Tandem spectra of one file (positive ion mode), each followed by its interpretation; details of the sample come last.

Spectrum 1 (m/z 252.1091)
103.0548 (5)
110.0350 (4) C4H4N3O+
110.0713 (6) C5H8N3+
120.0805 (10) C8H10N+
136.0621 (32) C5H6N5+
137.0454 (100) C5H5N4O+
138.0469 (6)
167.1190 (7)
195.1133 (18)
250.1286 (6)
Best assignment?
Ion C10H14N5O3+, likely [M+H]+ of C10H13N5O3; structure open. Confidence 0.96. It comes off at 1.1 min.
Candidates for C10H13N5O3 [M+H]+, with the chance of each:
cordycepin, Nc1ncnc2c1ncn2C1OC(CO)CC1O: 0.30
5'-deoxyadenosine, CC1OC(n2cnc3c(N)ncnc32)C(O)C1O: 0.07
Deoxyadenosine, Nc1ncnc2c1ncn2C1CC(O)C(CO)O1: 0.05
other: 0.58

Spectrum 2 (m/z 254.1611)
98.0633 (6)
110.0343 (4) C4H4N3O+
119.0356 (6) C5H3N4+
120.0813 (27) C8H10N+
125.0709 (5) C6H9N2O+
136.0640 (7)
137.0458 (100) C5H5N4O+
138.0498 (8)
167.1189 (9) C9H15N2O+ (C2H5N3O lost)
195.1133 (53) C10H15N2O2+ (CH5N3 lost)
196.1186 (4)
Best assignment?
Ion C11H20N5O2+, likely [M+H]+ of C11H19N5O2; structure open. Confidence 0.90. It comes off at 1.1 min.
Candidates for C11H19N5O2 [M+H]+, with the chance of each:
Verpacamide A, NC(N)=NCCCC1NC(=O)C2CCCN2C1=O: 0.51
other: 0.49

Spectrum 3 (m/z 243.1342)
84.0447 (7) C4H6NO+
84.0804 (7) C5H10N+
86.0961 (9) C5H12N+
97.0274 (6)
99.0438 (6) C5H7O2+
100.0762 (5) C5H10NO+
109.0410 (7)
110.0238 (23) C5H4NO2+
110.0717 (5)
112.0750 (11) C6H10NO+
117.0538 (8)
127.0505 (100) C5H7N2O2+
141.1022 (6) C7H13N2O+
178.0887 (4)
208.0973 (5) C11H14NO3+ (H2O + NH3 lost)
Annotation?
Ion C11H19N2O4+, likely [M+H]+ of C11H18N2O4; structure open. Confidence 0.93. It comes off at 1.6 min.

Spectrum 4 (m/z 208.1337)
79.0546 (23) C6H7+
103.0543 (100) C8H7+
104.0603 (10)
105.0721 (10)
107.0487 (33) C7H7O+
121.0642 (5) C8H9O+ (C4H9NO lost)
131.0491 (27) C9H7O+ (C3H11NO lost)
149.0595 (9) C9H9O2+ (C3H9N lost)
208.1315 (11) C12H18NO2+ (precursor)
What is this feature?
Ion formula C12H18NO2+; adduct and structure open. Confidence 1.00. It comes off at 1.8 min.

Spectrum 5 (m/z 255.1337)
84.0803 (12) C5H10N+
94.0652 (7) C6H8N+
120.0822 (18)
122.0592 (5)
132.0803 (6) C9H10N+
133.0883 (10)
134.0972 (5) C9H12N+
146.0960 (6) C10H12N+
148.1128 (100) C10H14N+
149.1153 (10)
158.0970 (13) C11H12N+ (CH7NO4 lost)
163.1244 (4)
175.1229 (28) C11H15N2+ (CH4O4 lost)
What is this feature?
Ion C12H19N2O4+, likely [M+H]+ of C12H18N2O4; structure open. Confidence 0.90. It comes off at 2.3 min.
Candidates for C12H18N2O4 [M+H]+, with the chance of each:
pyrraline, NC(CCCCn1c(C=O)ccc1CO)C(=O)O: 0.30
other: 0.70

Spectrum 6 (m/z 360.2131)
84.0449 (5) C4H6NO+
84.0815 (7) C5H10N+
86.0965 (100) C5H12N+
87.0993 (10)
102.0572 (4)
110.0704 (19)
120.0815 (9) C8H10N+
129.1047 (15)
131.0497 (4) C9H7O+
136.0735 (5)
139.0875 (5) C7H11N2O+
143.1190 (5) C7H15N2O+
156.0775 (6) C6H10N3O2+
157.1369 (5)
167.0454 (4) C7H7N2O3+
169.1296 (5)
180.0774 (5) C8H10N3O2+
197.1275 (5)
199.1802 (16) C11H23N2O+
244.1637 (4)
247.1308 (13) C13H17N3O2+•
Which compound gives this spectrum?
Ion C16H30N3O6+, likely [M+H]+ of C16H29N3O6; structure open. Confidence 0.97. It comes off at 3.2 min.

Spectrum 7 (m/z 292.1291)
84.0455 (7) C4H6NO+
84.0825 (8)
86.0957 (9) C5H12N+
91.0543 (13) C7H7+
103.0553 (7) C8H7+
110.0716 (12) C5H8N3+
115.0521 (6)
118.0664 (10)
119.0497 (21) C8H7O+
120.0804 (66) C8H10N+
129.1029 (6) C6H13N2O+
130.0652 (8) C9H8N+
136.0754 (100) C8H10NO+
144.0809 (13) C10H10N+
146.0606 (43) C9H8NO+
159.0912 (14) C10H11N2+
170.0598 (11) C11H8NO+
186.0913 (8) C12H12NO+
188.0710 (88) C11H10NO2+
189.0722 (9)
205.0974 (8) C11H13N2O2+ (C3H5NO2 lost)
232.0957 (7)
Which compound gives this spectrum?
Ion formula C14H18N3O4+; adduct and structure open. Class: Carboxylic acids and derivatives. Confidence 0.99. It comes off at 3.2 min.
Candidates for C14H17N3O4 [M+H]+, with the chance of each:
NC(CO)C(=O)NC(Cc1c[nH]c2ccccc12)C(=O)O: 0.30
Trp-Ser, NC(Cc1c[nH]c2ccccc12)C(=O)NC(CO)C(=O)O: 0.03
other: 0.67

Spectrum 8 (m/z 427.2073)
86.0968 (12) C5H12N+
120.0810 (71) C8H10N+
132.0810 (9) C9H10N+
162.0925 (11) C10H12NO+
171.0809 (14) C12H11O+
187.1073 (11) C8H15N2O3+
196.0970 (12) C10H14NO3+
198.0919 (43) C13H12NO+
202.0873 (14) C12H12NO2+
228.1018 (19) C14H14NO2+
230.1182 (17) C14H16NO2+
244.1205 (11) C14H16N2O2+•
246.1131 (22) C14H16NO3+
264.1245 (61) C14H18NO4+
265.1282 (11)
265.1552 (21) C14H21N2O3+
297.1608 (21) C18H21N2O2+
343.1652 (100) C19H23N2O4+ (CH8O4 lost)
344.1677 (19)
373.1746 (21) C20H25N2O5+ (3 H2O lost)
391.1856 (39) C20H27N2O6+ (2 H2O lost)
392.1896 (12)
Identity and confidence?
Ion C20H31N2O8+, likely [M+H]+ of C20H30N2O8; structure open. Confidence 0.96. It comes off at 3.2 min.
Candidates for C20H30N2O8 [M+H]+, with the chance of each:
CC(C)C(NC(=O)C(Cc1ccccc1)NCC(=O)C(O)C(O)C(O)CO)C(=O)O (in silico): 0.13
other: 0.87

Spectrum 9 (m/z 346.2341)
84.0452 (6) C4H6NO+
84.0813 (10) C5H10N+
86.0966 (100) C5H12N+
87.0554 (7) C3H7N2O+
87.0995 (7)
96.0793 (8)
110.0713 (17) C5H8N3+
118.0882 (8)
120.0809 (13) C8H10N+
129.1017 (23) C6H13N2O+
136.0773 (10)
141.1023 (31) C7H13N2O+
142.1076 (7)
155.1177 (35) C8H15N2O+
156.1217 (9)
166.0896 (7)
183.1141 (11) C9H15N2O2+
199.1802 (40) C11H23N2O+
200.1393 (35) C9H18N3O2+
201.1276 (9) C14H17O+
203.1218 (7)
311.1595 (6)
Best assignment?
Ion C16H32N3O5+, likely [M+H]+ of C16H31N3O5; structure open. Confidence 0.92. It comes off at 3.3 min.

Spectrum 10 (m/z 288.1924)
84.0811 (14) C5H10N+
86.0970 (84) C5H12N+
107.0492 (25) C7H7O+
116.0707 (40) C5H10NO2+
120.0784 (5)
129.1010 (8)
143.1185 (100) C7H15N2O+
144.1191 (12)
157.0753 (5)
170.0623 (6)
Which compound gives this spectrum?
Ion C13H26N3O4+, likely [M+H]+ of C13H25N3O4; structure open. Confidence 0.96. It comes off at 3.4 min.
Candidates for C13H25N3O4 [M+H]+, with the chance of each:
Gly-Ile-Val, CCC(C)C(NC(=O)CN)C(=O)NC(C(=O)O)C(C)C: 0.08
Gly-Leu-Val, CC(C)CC(NC(=O)CN)C(=O)NC(C(=O)O)C(C)C: 0.05
Leu-Gly-Val, CC(C)CC(N)C(=O)NCC(=O)NC(C(=O)O)C(C)C: 0.04
other: 0.83

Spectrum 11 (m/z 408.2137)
84.0811 (5) C5H10N+
86.0966 (25) C5H12N+
102.0542 (5) C4H8NO2+
110.0725 (6)
116.0708 (5) C5H10NO2+
120.0809 (100) C8H10N+
121.0830 (7)
129.1027 (6) C6H13N2O+
136.0765 (4) C8H10NO+
148.0596 (12)
152.1071 (7) C9H14NO+
164.1078 (10) C10H14NO+
196.1336 (4) C11H18NO2+
212.1292 (8) C11H18NO3+
230.1379 (13) C11H20NO4+
233.1654 (22) C14H21N2O+
234.1684 (4)
261.1426 (8)
323.1961 (18) C17H27N2O4+ (C3H3NO2 lost)
371.2143 (4)
What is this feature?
Ion C20H30N3O6+, likely [M+H]+ of C20H29N3O6; structure open. Confidence 0.96. It comes off at 3.6 min.
Candidates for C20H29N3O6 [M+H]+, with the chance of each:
Leu-Phe-Glu, CC(C)CC(N)C(=O)NC(Cc1ccccc1)C(=O)NC(CCC(=O)O)C(=O)O: 0.07
Phe-Leu-Glu, CC(C)CC(NC(=O)C(N)Cc1ccccc1)C(=O)NC(CCC(=O)O)C(=O)O: 0.07
other: 0.86

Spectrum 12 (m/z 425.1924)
86.0964 (13) C5H12N+
102.0574 (10)
110.0709 (14)
114.0555 (10) C5H8NO2+
116.0711 (20) C5H10NO2+
120.0820 (30)
132.0814 (20) C9H10N+
136.0755 (11) C8H10NO+
159.0901 (11)
198.0914 (21) C13H12NO+
228.1012 (15) C14H14NO2+
229.1523 (17)
244.0987 (11) C17H12N2+•
246.1115 (17)
247.1177 (11) C11H19O6+
263.1387 (19) C14H19N2O3+
264.1236 (100) C14H18NO4+
265.1283 (25)
341.1503 (62) C19H21N2O4+ (CH8O4 lost)
342.1549 (16)
389.1718 (60) C20H25N2O6+ (2 H2O lost)
390.1740 (11)
Best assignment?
Ion C20H29N2O8+, likely [M+H]+ of C20H28N2O8; structure open. Class: Carboxylic acids and derivatives. Confidence 0.96. It comes off at 3.6 min.
Candidates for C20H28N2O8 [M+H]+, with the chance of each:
O=C(CNC(Cc1ccccc1)C(=O)N1CCCC1C(=O)O)C(O)C(O)C(O)CO (in silico): 0.19
O=C(O)C1CCCN1C(=O)C(Cc1ccccc1)NCC1(O)OC(CO)C(O)C1O (in silico): 0.04
other: 0.77

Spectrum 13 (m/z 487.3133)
86.0969 (91) C5H12N+
87.1000 (10)
102.0552 (8) C4H8NO2+
110.0715 (13) C5H8N3+
116.0714 (7) C5H10NO2+
120.0809 (17) C8H10N+
129.1034 (11) C6H13N2O+
130.0633 (9)
132.1018 (23) C6H14NO2+
136.0756 (6) C8H10NO+
197.1288 (37) C10H17N2O2+
199.1803 (90) C11H23N2O+
200.1865 (14)
214.1544 (6) C10H20N3O2+
215.1392 (19) C10H19N2O3+
217.1367 (8)
225.1258 (6)
227.1755 (26) C12H23N2O2+
243.1352 (100) C11H19N2O4+
244.1373 (8)
261.1439 (14) C11H21N2O5+
374.2212 (6)
Which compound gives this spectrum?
Ion C23H43N4O7+, likely [M+H]+ of C23H42N4O7; structure open. Confidence 0.96. It comes off at 4.1 min.

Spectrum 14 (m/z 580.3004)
86.0969 (17) C5H12N+
120.0811 (19) C8H10N+
129.1025 (11) C6H13N2O+
136.0753 (17) C8H10NO+
159.0917 (15) C10H11N2+
166.0866 (19) C9H12NO2+
173.1288 (100) C8H17N2O2+
174.1304 (11)
187.1088 (27) C8H15N2O3+
199.1817 (20) C11H23N2O+
201.1236 (66) C9H17N2O3+
209.0939 (6)
215.1015 (25) C7H13N5O3+•
215.1377 (13)
221.0916 (9) C11H13N2O3+
227.1741 (6)
229.1545 (11) C11H21N2O3+
233.1653 (12) C14H21N2O+
235.1102 (9)
261.1631 (11) C20H21+
281.1143 (32) C13H17N2O5+
300.1899 (11)
Best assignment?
Ion C27H42N5O9+, likely [M+H]+ of C27H41N5O9; structure open. Class: Carboxylic acids and derivatives. Confidence 0.96. It comes off at 4.1 min.
Candidates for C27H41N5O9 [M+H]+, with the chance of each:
CC(C)CC(NC(=O)C(N)CO)C(=O)NC(C(=O)NC(CC(=O)O)C(=O)NC(Cc1ccccc1)C(=O)O)C(C)C (in silico): 0.07
CCC(C)C(NC(=O)C(N)CO)C(=O)NC(C(=O)NC(CC(=O)O)C(=O)NC(Cc1ccccc1)C(=O)O)C(C)C (in silico): 0.04
other: 0.89

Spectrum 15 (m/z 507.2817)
86.0973 (42) C5H12N+
87.1001 (6)
110.0701 (9)
116.0705 (17) C5H10NO2+
120.0805 (100) C8H10N+
121.0853 (14)
130.0649 (7) C9H8N+
136.0766 (16) C8H10NO+
159.0926 (6) C10H11N2+
173.1298 (10)
201.1243 (20) C9H17N2O3+
217.0984 (7) C12H13N2O2+
217.1378 (8)
229.1201 (11)
233.1662 (54) C14H21N2O+
234.1671 (8)
235.1058 (17)
247.1300 (20) C10H19N2O5+
251.1239 (10) C9H19N2O6+
261.1616 (6)
263.1044 (17) C13H15N2O4+
376.1861 (10) C19H26N3O5+
What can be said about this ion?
Ion C25H39N4O7+, likely [M+H]+ of C25H38N4O7; structure open. Confidence 0.97. It comes off at 4.3 min.

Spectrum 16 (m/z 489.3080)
86.0968 (50) C5H12N+
116.0707 (57) C5H10NO2+
120.0813 (100) C8H10N+
121.0845 (9)
129.1027 (6) C6H13N2O+
170.0603 (6) C11H8NO+
183.1491 (4) C10H19N2O+
197.1278 (4) C10H17N2O2+
199.1806 (76) C11H23N2O+
200.1847 (12)
215.1418 (5)
217.1340 (5) C13H17N2O+
227.1765 (48) C12H23N2O2+
228.1804 (7)
229.1561 (13) C11H21N2O3+
233.1673 (18)
234.1682 (6)
261.1587 (12)
263.1398 (33) C14H19N2O3+
264.1429 (10)
302.1463 (6)
What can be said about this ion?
Ion C26H41N4O5+, likely [M+H]+ of C26H40N4O5; structure open. Class: Polypeptides. Confidence 0.98. It comes off at 4.4 min.
Candidates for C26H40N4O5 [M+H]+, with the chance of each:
CCC(C)C(NC(=O)C(N)CC(C)C)C(=O)NC(Cc1ccccc1)C(=O)N1CCCC1C(=O)O (in silico): 0.07
CC(C)CC(N)C(=O)NC(CC(C)C)C(=O)NC(Cc1ccccc1)C(=O)N1CCCC1C(=O)O (in silico): 0.07
other: 0.86

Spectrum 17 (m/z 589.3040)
120.0805 (7) C8H10N+
285.1237 (11) C16H17N2O3+
286.1288 (6) C13H20NO6+
297.1248 (4) C17H17N2O3+
299.1398 (8) C17H19N2O3+
450.2034 (41) C25H28N3O5+
451.2053 (12)
464.2188 (100) C26H30N3O5+
465.2228 (50)
466.2293 (14)
589.3019 (22) C33H41N4O6+ (precursor)
What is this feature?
Ion C33H41N4O6+, likely [M+H]+ of C33H40N4O6; structure open. Class: Tetrapyrroles and derivatives. Confidence 0.98. It comes off at 4.8 min.
Candidates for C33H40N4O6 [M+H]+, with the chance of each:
CC=C1C(=CC2=NC(=Cc3[nH]c(CC4NC(=O)C(CC)=C4C)c(C)c3CCC(=O)O)C(CCC(=O)O)=C2C)NC(=O)C1C (in silico): 0.13
other: 0.87

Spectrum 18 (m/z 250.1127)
134.0472 (33) C5H4N5+
165.0235 (13) C6H5N4S+ (C5H11N lost)
167.0239 (5)
182.0503 (100) C6H8N5S+ (C5H8 lost)
183.0544 (5)
184.0453 (6)
194.0502 (7) C7H8N5S+ (C4H8 lost)
Best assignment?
Ion C11H16N5S+, likely [M+H]+ of C11H15N5S; structure open. Class: Imidazopyrimidines. Confidence 0.98. It comes off at 5.0 min.
Candidates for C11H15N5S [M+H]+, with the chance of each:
N-(3-methylbut-2-enyl)-2-methylsulfanyl-7H-purin-6-amine, CSc1nc(NCC=C(C)C)c2[nH]cnc2n1: 0.34
other: 0.66

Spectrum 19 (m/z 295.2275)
79.0541 (31) C6H7+
81.0704 (47) C6H9+
91.0545 (45) C7H7+
93.0699 (51) C7H9+
95.0863 (38) C7H11+
97.1016 (24) C7H13+
105.0699 (51) C8H9+
107.0855 (50) C8H11+
109.1036 (19)
111.0801 (21) C7H11O+
119.0855 (48) C9H11+
121.1015 (39) C9H13+
133.1014 (43) C10H13+
135.1168 (24) C10H15+
145.1016 (24) C11H13+
147.1173 (34) C11H15+
149.0960 (16) C10H13O+
151.1118 (100) C10H15O+
161.1330 (18) C12H17+
163.1111 (35) C11H15O+
165.1275 (52) C11H17O+
277.2179 (50) C18H29O2+ (H2O lost)
What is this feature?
Ion C18H31O3+, likely [M+H]+ of C18H30O3; structure open. Confidence 0.94. It comes off at 5.0 min.

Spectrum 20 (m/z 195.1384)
77.0405 (8)
79.0551 (56) C6H7+
80.0585 (7)
81.0338 (9) C5H5O+
81.0707 (71) C6H9+
91.0548 (100) C7H7+
92.0612 (9)
93.0708 (48) C7H9+
95.0487 (14) C6H7O+
95.0855 (25) C7H11+
105.0447 (13)
105.0697 (46) C8H9+ (C4H10O2 lost)
107.0851 (30) C8H11+ (C4H8O2 lost)
110.9751 (7)
115.0541 (7) C9H7+ (C3H12O2 lost)
117.0704 (20) C9H9+ (C3H10O2 lost)
128.9846 (7)
129.0699 (10) C10H9+ (C2H10O2 lost)
131.0861 (22) C10H11+ (C2H8O2 lost)
133.1013 (26) C10H13+ (C2H6O2 lost)
135.1154 (8)
159.1171 (10) C12H15+ (2 H2O lost)
Identity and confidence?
Ion formula C12H19O2+; adduct and structure open. Confidence 1.00. It comes off at 5.1 min.

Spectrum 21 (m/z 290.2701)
88.0754 (26) C4H10NO+
118.0862 (9) C5H12NO2+
122.0788 (5)
242.2486 (100) C15H32NO+ (CH4O2 lost)
243.2505 (10)
272.2607 (8)
290.2685 (49) C16H36NO3+ (precursor)
Identity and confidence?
Tentative composition C16H36NO3+. Confidence 0.50. It comes off at 5.2 min.
Candidates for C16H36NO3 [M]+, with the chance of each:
dodecyl-hydroxy-bis(2-hydroxyethyl)azanium, CCCCCCCCCCCC[N+](O)(CCO)CCO: 0.43
other: 0.57

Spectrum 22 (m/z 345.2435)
79.0538 (9) C6H7+
105.0699 (25) C8H9+
107.0865 (10) C8H11+
109.1015 (7) C8H13+
119.0860 (11) C9H11+
121.1009 (100) C9H13+
123.0803 (14) C8H11O+
123.1177 (8) C9H15+
133.1015 (42) C10H13+
145.1024 (12) C11H13+
147.1169 (14) C11H15+
157.0981 (8)
159.1163 (12) C12H15+
161.1321 (12) C12H17+
171.1173 (9) C13H15+
173.1311 (9)
175.1137 (8)
179.1432 (9) C12H19O+
189.1286 (23) C13H17O+
207.1397 (13)
240.2318 (31)
345.2462 (13) C22H33O3+ (precursor)
Which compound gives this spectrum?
Ion formula C22H33O3+; adduct and structure open. Confidence 0.99. It comes off at 5.3 min.

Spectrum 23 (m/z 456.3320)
85.0283 (26) C4H5O2+
95.0860 (5) C7H11+
107.0839 (4)
119.0858 (5) C9H11+
120.0814 (4) C8H10N+
121.1005 (9) C9H13+
133.1000 (5)
135.1179 (14) C10H15+
144.1022 (16) C7H14NO2+
147.1178 (6) C11H15+
149.1322 (5) C11H17+
157.0489 (4) C7H9O4+
159.1163 (5) C12H15+
249.2174 (4)
259.2053 (7)
277.2179 (21) C18H29O2+
278.2187 (5)
361.2352 (5)
362.2406 (6)
379.2455 (7)
387.2029 (4)
456.3314 (100) C25H46NO6+ (precursor)
What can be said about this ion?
Fragments are those of a acylcarnitine. Mass fits CAR 18:2;O2, C25H45NO6, as [M+H]+. It comes off at 5.3 min.

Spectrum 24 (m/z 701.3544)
184.0730 (9)
185.0416 (8)
423.3265 (4) C24H48NaO2S+
441.3330 (17) C27H46NaO3+
442.3433 (8)
459.3420 (10)
460.3414 (4)
585.3738 (5)
586.3752 (4)
603.3862 (68) C33H56NaO8+ (H2O4S lost)
604.3896 (25)
605.3932 (6)
621.3972 (100) C33H58NaO9+ (SO3 lost)
622.4010 (36)
623.4006 (7)
Which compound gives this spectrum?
Ion C33H58NaO12S+, likely [M+Na]+ of C33H58O12S; structure open. Class: Steroids and steroid derivatives. Confidence 0.93. It comes off at 5.5 min.

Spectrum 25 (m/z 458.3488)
81.0704 (5) C6H9+
85.0290 (40) C4H5O2+
97.0671 (4)
111.1188 (4)
121.1009 (5) C9H13+
135.1165 (5) C10H15+
144.1032 (11)
149.1341 (6)
157.0491 (4) C7H9O4+
175.1515 (4)
179.1433 (5) C12H19O+
233.2290 (10)
279.2306 (5)
283.1909 (5) C16H27O4+
297.2394 (8)
315.2535 (30) C18H35O4+
316.2543 (5)
353.2621 (5)
458.3474 (100) C25H48NO6+ (precursor)
What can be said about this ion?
CAR 18:1;O2, C25H47NO6, [M+H]+; acylcarnitine by its class-specific fragments. It comes off at 5.5 min.

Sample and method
Organism or sample type: Kyphosus
Instrument: maXis
Run details: extract: 50% MeOH/H2O; method: polar C18, ESI positive, DDA, maXis HD; gut section: midgut 4; material: gut digesta
Study: Fishgut Samples from Kona June 2019
